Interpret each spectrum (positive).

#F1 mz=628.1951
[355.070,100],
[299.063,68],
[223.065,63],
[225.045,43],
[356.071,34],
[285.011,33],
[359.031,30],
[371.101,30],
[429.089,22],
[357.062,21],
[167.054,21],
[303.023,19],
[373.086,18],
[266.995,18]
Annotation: No confident match or formula. Retention time: 6.6 min.

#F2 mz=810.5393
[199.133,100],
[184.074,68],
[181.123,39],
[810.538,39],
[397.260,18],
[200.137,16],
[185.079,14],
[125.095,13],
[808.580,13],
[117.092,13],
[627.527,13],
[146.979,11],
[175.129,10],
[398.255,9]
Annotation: Unassigned. Retention time: 7.2 min.

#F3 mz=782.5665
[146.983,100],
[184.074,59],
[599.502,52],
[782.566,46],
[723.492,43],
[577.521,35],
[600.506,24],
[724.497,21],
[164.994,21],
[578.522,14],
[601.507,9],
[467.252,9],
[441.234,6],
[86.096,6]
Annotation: C42H82NNaO8P+; most likely C42H82NO8P as [M+Na]+. No structure assigned. Confidence 0.95. Retention time: 8.0 min.
Peak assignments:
86.096: C5H12N+
146.983: C2H5NaO4P+
467.252: C23H41NaO6P+
723.492: C39H73NaO8P+
782.566: precursor

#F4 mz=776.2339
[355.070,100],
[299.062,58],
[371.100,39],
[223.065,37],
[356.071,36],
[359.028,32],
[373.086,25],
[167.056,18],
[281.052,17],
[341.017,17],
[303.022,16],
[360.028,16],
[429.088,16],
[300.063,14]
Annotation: Unassigned. Retention time: 7.4 min.

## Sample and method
Sample origin: Mus musculus
Mass spectrometer: impact
This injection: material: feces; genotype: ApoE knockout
Title: ApoE-Knockout Mice Hypoxia Antibiotics
